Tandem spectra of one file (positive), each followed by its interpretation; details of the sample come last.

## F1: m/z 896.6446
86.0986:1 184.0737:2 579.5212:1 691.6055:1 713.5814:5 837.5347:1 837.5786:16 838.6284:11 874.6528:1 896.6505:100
Ion C52H92NNaO7P+, likely [M+Na]+ of C52H92NO7P; structure open. It comes off at 7.5 min.
Assigned peaks: m/z 896.6505 C52H92NNaO7P+ precursor; m/z 838.6284 C52H87O6P+•; m/z 837.5786 C49H83NaO7P+ loss of C3H9N; m/z 691.6055 C47H79O3+

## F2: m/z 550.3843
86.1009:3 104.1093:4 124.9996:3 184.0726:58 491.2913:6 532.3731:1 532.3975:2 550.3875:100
Ion formula C28H57NO7P+; adduct and structure open. Likely class: Glycerophospholipids. It comes off at 2.4 min.
Assigned peaks: m/z 550.3875 C28H57NO7P+ precursor; m/z 184.0726 C9H12O4+•; m/z 124.9996 C2H6O4P+

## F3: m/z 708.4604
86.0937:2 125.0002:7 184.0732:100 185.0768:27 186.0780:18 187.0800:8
Formula only (level 4): ion C39H67NO8P+; adduct uncertain. It comes off at 5.8 min.
Assigned peaks: m/z 184.0732 C5H15NO4P+; m/z 125.0002 C2H6O4P+

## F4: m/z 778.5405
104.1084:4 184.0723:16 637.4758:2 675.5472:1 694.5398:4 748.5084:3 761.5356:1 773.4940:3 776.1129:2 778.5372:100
[M+H]+ of PC 36:6, C44H76NO8P (rule-based lipid annotation). It comes off at 5.1 min.
Assigned peaks: m/z 778.5372 C44H77NO8P+ precursor; m/z 748.5084 C43H73O8P+•; m/z 694.5398 C44H72NO5+ loss of H5O3P; m/z 675.5472 C42H76O4P+ loss of C2HNO4; m/z 637.4758 C41H66O3P+ loss of C3H11NO5

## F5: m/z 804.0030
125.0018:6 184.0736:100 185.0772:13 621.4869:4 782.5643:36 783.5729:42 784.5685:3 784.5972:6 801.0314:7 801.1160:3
Not annotated. It comes off at 6.1 min.

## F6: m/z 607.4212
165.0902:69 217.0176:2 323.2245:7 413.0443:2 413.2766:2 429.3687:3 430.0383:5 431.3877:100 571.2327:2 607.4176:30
Ion formula C35H59O8+; adduct and structure open. This ion alone may not settle the call. It comes off at 3.2 min.
Assigned peaks: m/z 607.4176 C35H59O8+ precursor; m/z 431.3877 C29H51O2+ loss of C6H8O6

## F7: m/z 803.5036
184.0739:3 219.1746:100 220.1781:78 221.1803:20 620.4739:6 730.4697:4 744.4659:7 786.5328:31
No confident match or formula. It comes off at 5.7 min.

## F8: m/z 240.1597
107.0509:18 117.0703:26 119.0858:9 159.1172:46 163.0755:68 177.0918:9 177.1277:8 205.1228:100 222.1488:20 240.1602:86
Ion formula C13H22NO3+; adduct and structure open. Likely class: Phenylpropanoic acids. It comes off at 0.4 min.
Assigned peaks: m/z 240.1602 C13H22NO3+ precursor; m/z 222.1488 C13H20NO2+ loss of H2O; m/z 205.1228 C13H17O2+ loss of H2O + NH3; m/z 177.1277 C12H17O+ loss of CH5NO2; m/z 177.0918 C11H13O2+ loss of C2H9NO; m/z 163.0755 C10H11O2+ loss of C3H11NO; m/z 159.1172 C12H15+ loss of CH7NO3; m/z 119.0858 C9H11+ loss of C4H11NO3; m/z 117.0703 C9H9+ loss of C4H13NO3

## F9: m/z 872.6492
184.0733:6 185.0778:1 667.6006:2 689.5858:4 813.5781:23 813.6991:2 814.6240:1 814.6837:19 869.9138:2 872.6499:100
[M+Na]+ of PC O-42:5, C50H92NO7P. It comes off at 7.8 min.
Assigned peaks: m/z 872.6499 C50H92NNaO7P+ precursor; m/z 813.5781 C47H83NaO7P+ loss of C3H9N

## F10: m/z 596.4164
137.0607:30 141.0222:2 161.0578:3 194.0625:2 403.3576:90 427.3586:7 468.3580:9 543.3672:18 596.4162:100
Ion C33H58NO8+, likely [M+NH4]+ of C33H54O8; structure open. It comes off at 2.9 min.
Assigned peaks: m/z 596.4162 C33H58NO8+ precursor; m/z 543.3672 C33H51O6+ loss of 2 H2O + NH3; m/z 427.3586 C29H47O2+ loss of C4H11NO6; m/z 403.3576 C27H47O2+ loss of C6H11NO6; m/z 137.0607 C8H9O2+

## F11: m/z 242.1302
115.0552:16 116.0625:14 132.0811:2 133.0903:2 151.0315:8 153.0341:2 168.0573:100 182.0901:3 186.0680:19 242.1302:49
[M+H]+ of C13H20ClNO: threo-Dihydrobupropion, CC(NC(C)(C)C)C(O)c1cccc(Cl)c1. It comes off at 0.5 min.
Structure candidates for C13H20ClNO [M+H]+, most likely first: threo-Dihydrobupropion, CC(NC(C)(C)C)C(O)c1cccc(Cl)c1 (93%); other (7%)
Assigned peaks: m/z 242.1302 C13H21ClNO+ precursor; m/z 186.0680 C9H13ClNO+ (piece *NC(C)C(O)c1cccc(Cl)c1); m/z 168.0573 C9H11ClN+ loss of C4H10O; m/z 116.0625 C9H8+•; m/z 115.0552 C9H7+ loss of C4H14ClNO

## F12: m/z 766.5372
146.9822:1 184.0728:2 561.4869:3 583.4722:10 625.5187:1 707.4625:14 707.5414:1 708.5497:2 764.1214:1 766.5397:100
Ion formula C41H78NNaO8P+; adduct and structure open. Likely class: Glycerophospholipids. It comes off at 5.9 min.
Assigned peaks: m/z 766.5397 C41H78NNaO8P+ precursor; m/z 707.4625 C38H69NaO8P+ loss of C3H9N; m/z 146.9822 C2H5NaO4P+

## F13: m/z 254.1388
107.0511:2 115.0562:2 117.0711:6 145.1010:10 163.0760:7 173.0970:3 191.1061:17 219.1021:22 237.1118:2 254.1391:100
[M+NH4]+ of C13H16O4: Ibuprofen carboxy acid, CC(Cc1ccc(C(C)C(=O)O)cc1)C(=O)O. It comes off at 0.4 min.
Structure candidates for C13H16O4 [M+NH4]+, most likely first: Ibuprofen carboxy acid, CC(Cc1ccc(C(C)C(=O)O)cc1)C(=O)O (98%); other (2%)
Assigned peaks: m/z 254.1391 C13H20NO4+ precursor; m/z 237.1118 C13H17O4+ loss of NH3; m/z 219.1021 C13H15O3+ loss of H2O + NH3; m/z 191.1061 C12H15O2+ loss of CH5NO2; m/z 173.0970 C12H13O+ loss of CH7NO3; m/z 163.0760 C10H11O2+ loss of C3H9NO2; m/z 145.1010 C11H13+ loss of C2H7NO4

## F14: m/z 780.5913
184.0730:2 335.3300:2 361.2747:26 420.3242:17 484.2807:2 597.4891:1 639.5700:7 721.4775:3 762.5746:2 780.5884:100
Ion formula C45H83NO7P+; adduct and structure open. Likely class: Glycerophospholipids. It comes off at 7.8 min.
Assigned peaks: m/z 780.5884 C45H83NO7P+ precursor; m/z 639.5700 C43H75O3+ loss of C2H8NO4P; m/z 484.2807 C25H43NO6P+; m/z 420.3242 C22H47NO4P+; m/z 361.2747 C23H37O3+; m/z 335.3300 C23H43O+; m/z 184.0730 C5H15NO4P+

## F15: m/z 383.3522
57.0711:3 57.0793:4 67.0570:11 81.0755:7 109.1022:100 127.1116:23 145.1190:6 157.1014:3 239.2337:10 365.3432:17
Ion formula C24H47O3+; adduct and structure open. It comes off at 3.6 min.
Assigned peaks: m/z 365.3432 C24H45O2+ loss of H2O; m/z 127.1116 C8H15O+; m/z 109.1022 C8H13+

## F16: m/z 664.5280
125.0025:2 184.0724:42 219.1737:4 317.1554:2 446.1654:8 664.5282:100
Level 3: PC O-28:0 | C36H74NO7P | [M+H]+. It comes off at 5.7 min.
Assigned peaks: m/z 664.5282 C36H75NO7P+ precursor; m/z 219.1737 C15H23O+; m/z 184.0724 C9H12O4+•

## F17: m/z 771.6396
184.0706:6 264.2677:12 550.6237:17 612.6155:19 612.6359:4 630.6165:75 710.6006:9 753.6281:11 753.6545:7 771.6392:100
Ion formula C44H88N2O6P+; adduct and structure open. Likely class: Organic phosphoric acids and derivatives. It comes off at 7.8 min.
Assigned peaks: m/z 771.6392 C44H88N2O6P+ precursor; m/z 753.6281 C44H86N2O5P+ loss of H2O; m/z 630.6165 C42H80NO2+ loss of C2H8NO4P

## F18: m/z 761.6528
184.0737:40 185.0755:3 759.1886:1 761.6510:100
[M+H]+ of SM 38:0;O2, C43H89N2O6P (rule-based lipid annotation). It comes off at 7.4 min.
Assigned peaks: m/z 761.6510 C43H90N2O6P+ precursor; m/z 184.0737 C5H15NO4P+

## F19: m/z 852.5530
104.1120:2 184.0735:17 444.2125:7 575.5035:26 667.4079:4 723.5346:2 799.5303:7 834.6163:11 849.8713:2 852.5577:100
Lipid: PC 42:11 (C50H78NO8P, [M+H]+). It comes off at 5.3 min.
Assigned peaks: m/z 852.5577 C50H79NO8P+ precursor; m/z 799.5303 C47H76O8P+ loss of C3H3N; m/z 575.5035 C37H67O4+; m/z 184.0735 C5H15NO4P+

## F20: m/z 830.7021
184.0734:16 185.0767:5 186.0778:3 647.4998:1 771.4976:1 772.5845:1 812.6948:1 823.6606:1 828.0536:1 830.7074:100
Lipid: PC O-40:1 (C48H96NO7P, [M+H]+). It comes off at 7.9 min.
Assigned peaks: m/z 830.7074 C48H97NO7P+ precursor; m/z 812.6948 C48H95NO6P+ loss of H2O; m/z 647.4998 C36H72O7P+ loss of C12H25N; m/z 184.0734 C5H15NO4P+

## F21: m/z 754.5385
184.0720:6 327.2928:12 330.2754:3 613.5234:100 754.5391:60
Ion formula C42H77NO8P+; adduct and structure open. It comes off at 6.6 min.
Assigned peaks: m/z 754.5391 C42H77NO8P+ precursor; m/z 613.5234 C40H69O4+ loss of C2H8NO4P; m/z 327.2928 C23H37N+•

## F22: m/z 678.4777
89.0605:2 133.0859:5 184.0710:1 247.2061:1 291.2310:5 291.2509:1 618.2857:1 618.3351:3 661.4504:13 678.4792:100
Ion C35H68NO11+, likely [M+NH4]+ of C35H64O11; structure open. It comes off at 1.4 min.
Structure candidates for C35H64O11 [M+NH4]+, most likely first: CCCCCCCCCc1ccc(OCCOCCOCCOCCOCCOCCOCCOCCOCCOCCO)cc1 (49%); CCCCCCCCCc1ccccc1OCCOCCOCCOCCOCCOCCOCCOCCOCCOCCO (9%); CCC(C)CCC(CC)c1ccc(OCCOCCOCCOCCOCCOCCOCCOCCOCCOCCO)cc1 (4%); CC(C)C(C)CC(C)(C)c1ccc(OCCOCCOCCOCCOCCOCCOCCOCCOCCOCCO)cc1 (4%); other (34%)
Assigned peaks: m/z 678.4792 C35H68NO11+ precursor; m/z 661.4504 C35H65O11+ loss of NH3; m/z 291.2310 C19H31O2+; m/z 247.2061 C17H27O+; m/z 133.0859 C6H13O3+; m/z 89.0605 C4H9O2+

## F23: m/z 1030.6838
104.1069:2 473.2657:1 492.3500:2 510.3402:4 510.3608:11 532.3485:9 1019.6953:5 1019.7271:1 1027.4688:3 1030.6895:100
Unknown. It comes off at 2.1 min.

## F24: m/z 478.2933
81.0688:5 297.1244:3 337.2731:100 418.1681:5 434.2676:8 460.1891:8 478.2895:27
Level 3: LPE 18:2 | C23H44NO7P | [M+H]+. It comes off at 1.3 min.
Assigned peaks: m/z 478.2895 C23H45NO7P+ precursor; m/z 434.2676 C21H41NO6P+ loss of C2H4O; m/z 337.2731 C21H37O3+ loss of C2H8NO4P

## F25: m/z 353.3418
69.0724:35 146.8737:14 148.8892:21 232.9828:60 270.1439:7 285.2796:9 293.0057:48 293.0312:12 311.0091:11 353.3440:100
No confident match or formula. It comes off at 5.2 min.

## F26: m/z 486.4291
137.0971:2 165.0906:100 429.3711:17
Ion formula C32H56NO2+; adduct and structure open. It comes off at 7.6 min.
Assigned peaks: m/z 165.0906 C10H13O2+

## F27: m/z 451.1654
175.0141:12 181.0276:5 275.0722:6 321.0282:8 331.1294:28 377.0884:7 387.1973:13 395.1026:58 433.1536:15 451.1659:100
The ion is best explained as C18H21F2N8O4+. It comes off at 1.0 min.
Assigned peaks: m/z 451.1659 C18H21F2N8O4+ precursor; m/z 433.1536 C18H19F2N8O3+ loss of H2O; m/z 395.1026 C14H13F2N8O4+ loss of C4H8; m/z 331.1294 C10H16FN8O4+ loss of C8H5F

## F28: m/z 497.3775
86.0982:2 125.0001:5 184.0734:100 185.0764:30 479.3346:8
No annotation. It comes off at 1.6 min.

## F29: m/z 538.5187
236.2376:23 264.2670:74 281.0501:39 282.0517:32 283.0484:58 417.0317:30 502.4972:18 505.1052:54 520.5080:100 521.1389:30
Lipid: Cer 34:1;O2 (C34H67NO3, [M+H]+). It comes off at 6.9 min.
Assigned peaks: m/z 520.5080 C34H66NO2+ loss of H2O; m/z 502.4972 C34H64NO+ loss of 2 H2O; m/z 236.2376 C16H30N+

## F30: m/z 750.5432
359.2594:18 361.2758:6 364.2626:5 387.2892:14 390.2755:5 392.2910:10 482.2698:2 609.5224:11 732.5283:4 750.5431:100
Ion formula C43H77NO7P+; adduct and structure open. It comes off at 7.0 min.
Assigned peaks: m/z 750.5431 C43H77NO7P+ precursor; m/z 482.2698 C25H41NO6P+; m/z 392.2910 C24H40O4+•; m/z 390.2755 C20H41NO4P+; m/z 387.2892 C25H39O3+; m/z 361.2758 C23H37O3+; m/z 359.2594 C23H35O3+

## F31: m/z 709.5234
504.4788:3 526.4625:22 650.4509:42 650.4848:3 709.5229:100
Ion C38H75N2NaO6P+, likely [M+Na]+ of C38H75N2O6P; structure open. It comes off at 5.0 min.
Assigned peaks: m/z 709.5229 C38H75N2NaO6P+ precursor; m/z 650.4509 C35H66NNaO6P+ loss of C3H9N

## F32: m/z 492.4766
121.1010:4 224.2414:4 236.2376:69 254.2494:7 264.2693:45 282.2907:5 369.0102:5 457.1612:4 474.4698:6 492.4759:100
Ion formula C32H62NO2+; adduct and structure open. It comes off at 5.2 min.
Assigned peaks: m/z 492.4759 C32H62NO2+ precursor; m/z 474.4698 C32H60NO+ loss of H2O; m/z 264.2693 C18H34N+; m/z 254.2494 C16H32NO+; m/z 236.2376 C16H30N+; m/z 121.1010 C9H13+

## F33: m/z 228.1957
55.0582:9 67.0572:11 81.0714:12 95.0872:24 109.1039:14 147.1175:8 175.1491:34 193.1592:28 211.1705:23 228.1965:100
Ion formula C13H26NO2+; adduct and structure open. Likely class: Fatty Acyls. It comes off at 3.3 min.
Assigned peaks: m/z 228.1965 C13H26NO2+ precursor; m/z 211.1705 C13H23O2+ loss of NH3; m/z 193.1592 C13H21O+ loss of H2O + NH3; m/z 175.1491 C13H19+ loss of 2 H2O + NH3; m/z 147.1175 C11H15+ loss of C2H11NO2

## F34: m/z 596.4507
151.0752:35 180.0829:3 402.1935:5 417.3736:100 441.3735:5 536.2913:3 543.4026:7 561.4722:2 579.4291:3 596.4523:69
Ion C34H62NO7+, likely [M+NH4]+ of C34H58O7; structure open. Likely class: Prenol lipids. It comes off at 4.7 min.
Structure candidates for C34H58O7 [M+NH4]+, most likely first: Cc1c(OC2OC(CO)C(O)C(O)C2O)cc2c(c1C)OC(C)(CCCC(C)CCCC(C)CCCC(C)C)CC2 (in silico) (8%); Cc1c(C)c2c(c(C3OC(CO)C(O)C(O)C3O)c1O)CCC(C)(CCCC(C)CCCC(C)CCCC(C)C)O2 (5%); other (87%)
Assigned peaks: m/z 596.4523 C34H62NO7+ precursor; m/z 543.4026 C34H55O5+ loss of 2 H2O + NH3; m/z 417.3736 C28H49O2+ loss of C6H13NO5; m/z 151.0752 C9H11O2+

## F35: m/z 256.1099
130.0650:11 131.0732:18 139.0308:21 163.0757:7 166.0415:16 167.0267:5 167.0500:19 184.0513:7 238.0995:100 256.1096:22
[M+H]+ of Radafaxine (C13H18ClNO2); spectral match. CC1NC(C)(C)COC1(O)c1cccc(Cl)c1 Ambiguous: hydroxybupropion (CC(NC(C)(C)CO)C(=O)c1cccc(Cl)c1) fits too. It comes off at 0.5 min.
Assigned peaks: m/z 256.1096 C13H19ClNO2+ precursor; m/z 238.0995 C13H17ClNO+ loss of H2O; m/z 167.0500 C9H10ClN+•; m/z 167.0267 C9H8ClO+ loss of C4H11NO; m/z 166.0415 C9H9ClN+ loss of C4H10O2; m/z 139.0308 C8H8Cl+ loss of C5H11NO2; m/z 131.0732 C9H9N+•; m/z 130.0650 C9H8N+ loss of C4H11ClO2

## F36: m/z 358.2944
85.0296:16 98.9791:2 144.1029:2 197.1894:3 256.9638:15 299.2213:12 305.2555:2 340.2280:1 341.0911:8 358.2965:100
acylcarnitine; CAR 13:0; C20H39NO4; [M+H]+. It comes off at 0.8 min.
Assigned peaks: m/z 358.2965 C20H40NO4+ precursor; m/z 299.2213 C17H31O4+ loss of C3H9N; m/z 197.1894 C13H25O+ loss of C7H15NO3; m/z 144.1029 C7H14NO2+

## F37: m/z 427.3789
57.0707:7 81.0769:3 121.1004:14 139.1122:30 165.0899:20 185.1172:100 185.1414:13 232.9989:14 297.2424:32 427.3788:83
Ion C26H51O4+, likely [M+H]+ of C26H50O4; structure open. Likely class: Fatty Acyls. It comes off at 5.6 min.
Structure candidates for C26H50O4 [M+H]+, most likely first: bis (2ethylhexyl) sebacate, CCCCC(CC)COC(=O)CCCCCCCCC(=O)OCC(CC)CCCC (14%); Dioctyl sebacate, CCCCCCCCOC(=O)CCCCCCCCC(=O)OCCCCCCCC (8%); other (78%)
Assigned peaks: m/z 427.3788 C26H51O4+ precursor; m/z 297.2424 C18H33O3+ loss of C8H18O; m/z 185.1172 C10H17O3+; m/z 139.1122 C9H15O+; m/z 57.0707 C4H9+

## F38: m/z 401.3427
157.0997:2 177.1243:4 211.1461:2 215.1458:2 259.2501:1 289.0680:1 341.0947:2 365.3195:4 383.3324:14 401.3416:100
Ion C27H45O2+, likely [M+H]+ of C27H44O2; structure open. It comes off at 3.8 min.
Structure candidates for C27H44O2 [M+H]+, most likely first: alfacalcidol, C=C1C(=CC=C2CCCC3(C)C2CCC3C(C)CCCC(C)C)CC(O)CC1O (28%); cholesta-5,7-dien-3beta,25-diol, CC(CCCC(C)(C)O)C1CCC2C3=CC=C4CC(O)CCC4(C)C3CCC21C (9%); 7-Dehydrocholesterol 5,6-oxide, CC(C)CCCC(C)C1CCC2C3=CC4OC45CC(O)CCC5(C)C3CCC21C (7%); Calcidiol, C=C1CCC(O)CC1=CC=C1CCCC2(C)C1CCC2C(C)CCCC(C)(C)O (3%); other (53%)
Assigned peaks: m/z 401.3416 C27H45O2+ precursor; m/z 383.3324 C27H43O+ loss of H2O; m/z 365.3195 C27H41+ loss of 2 H2O

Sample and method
Source given for the study: Homo sapiens/Rattus norvegicus
Sample metadata: method: QTOF positive mode
Data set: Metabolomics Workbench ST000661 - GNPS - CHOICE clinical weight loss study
